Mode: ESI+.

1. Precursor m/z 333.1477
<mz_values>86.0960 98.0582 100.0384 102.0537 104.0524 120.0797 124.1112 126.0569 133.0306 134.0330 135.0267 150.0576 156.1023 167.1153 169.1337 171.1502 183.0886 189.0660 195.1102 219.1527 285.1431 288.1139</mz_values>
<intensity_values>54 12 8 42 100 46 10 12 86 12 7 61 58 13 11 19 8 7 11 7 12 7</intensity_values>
<ion>"C5H12N+" "C5H8NO+" "C4H6NO2+" "C4H8NO2+" "C4H10NS+" "C8H10N+" "C8H14N+" "C6H8NO2+" "C5H9O2S+" "" "C8H7S+" "C5H12NO2S+" "C8H14NO2+" "" "C9H17N2O+" "C9H19N2O+" "" "" "" "C10H23N2OS+" "C13H21N2O5+" ""</ion>
Annotation?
Likely formula C14H24N2O5S ([M+H]+, ion C14H25N2O5S+). Class: Carboxylic acids and derivatives. Retention time: 4.1 min.

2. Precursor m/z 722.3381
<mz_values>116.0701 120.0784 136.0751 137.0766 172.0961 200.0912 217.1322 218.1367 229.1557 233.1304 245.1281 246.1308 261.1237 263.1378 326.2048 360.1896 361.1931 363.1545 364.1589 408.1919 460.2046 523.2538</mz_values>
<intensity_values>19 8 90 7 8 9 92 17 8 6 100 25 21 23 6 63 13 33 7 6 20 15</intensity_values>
<ion>"C5H10NO2+" "" "C8H10NO+" "" "C8H14NO3+" "" "" "" "C11H21N2O3+" "" "C14H17N2O2+" "" "C14H17N2O3+" "" "" "" "" "" "" "" "" ""</ion>
What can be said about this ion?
Likely formula C37H47N5O10 ([M+H]+, ion C37H48N5O10+). Retention time: 4.3 min.

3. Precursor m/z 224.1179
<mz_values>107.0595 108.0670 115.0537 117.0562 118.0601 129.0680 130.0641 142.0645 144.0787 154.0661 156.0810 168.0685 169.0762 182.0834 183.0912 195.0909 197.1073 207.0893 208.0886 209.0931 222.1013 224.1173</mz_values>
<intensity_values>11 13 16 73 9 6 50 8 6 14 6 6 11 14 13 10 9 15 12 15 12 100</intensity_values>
<ion>"C6H7N2+" "" "C9H7+" "" "" "" "C9H8N+" "C10H8N+" "" "C11H8N+" "C11H10N+" "" "C11H9N2+" "" "C12H11N2+" "C13H11N2+" "C13H13N2+" "" "C13H10N3+" "" "" "C14H14N3+ (precursor)"</ion>
What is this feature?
Ion formula C14H14N3+; adduct and structure open. Class: Indoles and derivatives. Retention time: 4.6 min.

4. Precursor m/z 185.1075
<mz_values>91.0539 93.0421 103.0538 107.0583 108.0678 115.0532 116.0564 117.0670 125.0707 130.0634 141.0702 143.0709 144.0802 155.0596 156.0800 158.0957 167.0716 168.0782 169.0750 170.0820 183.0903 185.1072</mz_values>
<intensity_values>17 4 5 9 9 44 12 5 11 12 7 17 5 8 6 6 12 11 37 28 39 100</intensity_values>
<ion>"C7H7+" "" "C8H7+" "" "" "C9H7+" "" "" "" "C9H8N+" "C11H9+" "" "C10H10N+" "C10H7N2+" "C11H10N+" "C11H12N+" "" "" "C11H9N2+" "" "" "C12H13N2+ (precursor)"</ion>
What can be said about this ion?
Likely formula C12H12N2 ([M+H]+, ion C12H13N2+). Retention time: 4.6 min.
Possible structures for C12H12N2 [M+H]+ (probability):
- 2-benzyl-5-methylpyrazine, Cc1cnc(Cc2ccccc2)cn1 (20%)
- 2-benzyl-3-methylpyrazine, Cc1nccnc1Cc1ccccc1 (16%)
- 2-benzyl-6-methylpyrazine, Cc1cncc(Cc2ccccc2)n1 (3%)
- none of these (61%)

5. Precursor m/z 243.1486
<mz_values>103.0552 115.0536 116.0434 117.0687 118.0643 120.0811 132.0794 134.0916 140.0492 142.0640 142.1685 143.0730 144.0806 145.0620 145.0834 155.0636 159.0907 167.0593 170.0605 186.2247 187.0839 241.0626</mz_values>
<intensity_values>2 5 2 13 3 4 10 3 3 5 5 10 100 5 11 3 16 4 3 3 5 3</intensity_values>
<ion>"" "C9H7+" "" "C9H9+" "" "" "C9H10N+" "" "" "C10H8N+" "" "" "C10H10N+" "" "" "" "C10H11N2+" "" "" "" "" ""</ion>
Best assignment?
Likely formula C15H18N2O ([M+H]+, ion C15H19N2O+). Class: Indoles and derivatives. Retention time: 4.8 min.
Possible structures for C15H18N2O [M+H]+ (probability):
- N-[2-(1H-indol-3-yl)ethyl]pent-4-enamide, C=CCCC(=O)NCCc1c[nH]c2ccccc12 (29%)
- 2-cyclopropyl-N-[2-(1H-indol-3-yl)ethyl]acetamide, O=C(CC1CC1)NCCc1c[nH]c2ccccc12 (7%)
- CCC=CC(=O)NCCc1c[nH]c2ccccc12 (in silico) (4%)
- N-[2-(1H-indol-3-yl)ethyl]cyclobutanecarboxamide, O=C(NCCc1c[nH]c2ccccc12)C1CCC1 (4%)
- none of these (56%)

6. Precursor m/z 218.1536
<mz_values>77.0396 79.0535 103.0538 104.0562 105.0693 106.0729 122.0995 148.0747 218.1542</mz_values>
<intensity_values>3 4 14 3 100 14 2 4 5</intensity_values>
<ion>"" "C6H7+" "C8H7+" "" "C8H9+" "" "" "" "C14H20NO+ (precursor)"</ion>
Which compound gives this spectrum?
Ion formula C14H20NO+; adduct and structure open. Class: Benzene and substituted derivatives. Retention time: 5.2 min.

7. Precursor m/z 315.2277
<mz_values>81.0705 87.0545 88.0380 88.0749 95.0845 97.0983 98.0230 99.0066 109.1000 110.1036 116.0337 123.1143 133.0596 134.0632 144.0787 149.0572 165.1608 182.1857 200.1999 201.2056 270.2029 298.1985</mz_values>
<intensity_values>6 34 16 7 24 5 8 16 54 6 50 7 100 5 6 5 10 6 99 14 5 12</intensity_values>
<ion>"C6H9+" "C3H7N2O+" "C3H6NO2+" "C4H10NO+" "C7H11+" "" "C4H4NO2+" "C4H3O3+" "C8H13+" "" "C4H6NO3+" "" "C4H9N2O3+" "" "" "C4H9N2O4+" "" "" "C12H26NO+" "" "" ""</ion>
What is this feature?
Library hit: Asn-C12:0; C16H30N2O4; [M+H]+; CCCCCCCCCCCC(=O)NC(CC(N)=O)C(=O)O. Chain, branch and double-bond positions are not determined. Retention time: 5.6 min.

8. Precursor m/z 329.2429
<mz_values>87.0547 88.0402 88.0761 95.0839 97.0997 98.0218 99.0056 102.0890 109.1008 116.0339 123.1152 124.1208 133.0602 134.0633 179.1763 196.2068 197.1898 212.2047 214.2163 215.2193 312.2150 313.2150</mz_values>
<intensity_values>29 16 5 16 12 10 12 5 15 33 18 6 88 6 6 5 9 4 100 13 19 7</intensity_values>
<ion>"C3H7N2O+" "C3H6NO2+" "C4H10NO+" "C7H11+" "C7H13+" "" "" "" "C8H13+" "C4H6NO3+" "C9H15+" "" "C4H9N2O3+" "" "" "C13H26N+" "C13H25O+" "" "C13H28NO+" "" "C17H30NO4+" "C16H29N2O4+"</ion>
Annotation?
Likely formula C17H32N2O4 ([M+H]+, ion C17H33N2O4+). Class: Carboxylic acids and derivatives. Retention time: 6.0 min.

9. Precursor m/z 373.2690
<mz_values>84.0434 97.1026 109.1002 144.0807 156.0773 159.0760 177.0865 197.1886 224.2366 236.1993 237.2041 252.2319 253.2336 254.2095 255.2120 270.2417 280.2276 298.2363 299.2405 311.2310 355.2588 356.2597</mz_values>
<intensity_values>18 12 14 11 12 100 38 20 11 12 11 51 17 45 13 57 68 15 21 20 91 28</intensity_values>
<ion>"C4H6NO+" "C7H13+" "C8H13+" "C10H10N+" "" "C6H11N2O3+" "C6H13N2O4+" "C13H25O+" "C15H30N+" "C15H26NO+" "" "C16H30NO+" "" "C15H28NO2+" "" "C16H32NO2+" "C17H30NO2+" "C17H32NO3+" "" "C17H31N2O3+" "C19H35N2O4+" ""</ion>
What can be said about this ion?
Best ion formula, uncertain: C19H37N2O5+. Retention time: 6.1 min.

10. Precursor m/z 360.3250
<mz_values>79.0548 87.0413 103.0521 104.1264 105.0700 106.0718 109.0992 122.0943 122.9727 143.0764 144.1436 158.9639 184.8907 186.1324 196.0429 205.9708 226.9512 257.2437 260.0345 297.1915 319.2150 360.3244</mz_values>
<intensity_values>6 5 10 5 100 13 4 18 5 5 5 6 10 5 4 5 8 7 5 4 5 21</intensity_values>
<ion>"C6H7+" "" "" "" "C8H9+" "" "" "" "" "" "" "" "" "" "" "" "" "" "" "" "" "C24H42NO+ (precursor)"</ion>
Identity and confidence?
Ion formula C24H42NO+; adduct and structure open. Retention time: 9.2 min.

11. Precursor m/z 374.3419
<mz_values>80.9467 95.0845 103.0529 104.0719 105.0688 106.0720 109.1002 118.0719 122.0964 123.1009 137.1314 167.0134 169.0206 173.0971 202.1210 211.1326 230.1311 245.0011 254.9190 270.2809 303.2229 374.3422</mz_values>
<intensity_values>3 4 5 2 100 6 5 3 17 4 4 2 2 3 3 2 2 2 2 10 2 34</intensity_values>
<ion>"" "C7H11+" "C8H7+" "" "C8H9+" "" "C8H13+" "" "C8H12N+" "" "" "" "" "" "" "" "" "" "" "C17H36NO+" "" "C25H44NO+ (precursor)"</ion>
Which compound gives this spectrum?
Likely formula C25H43NO ([M+H]+, ion C25H44NO+). Class: Fatty Acyls. Retention time: 9.4 min.

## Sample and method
Source given for the study: environmental samples
MS platform: maXis
Preparation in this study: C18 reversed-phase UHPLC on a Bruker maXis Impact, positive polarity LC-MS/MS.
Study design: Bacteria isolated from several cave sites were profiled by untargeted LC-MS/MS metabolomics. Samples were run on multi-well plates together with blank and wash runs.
Setting: cave
Material: bacterial isolate
Study: Cave Bacteria Metabolic Profiling
MassIVE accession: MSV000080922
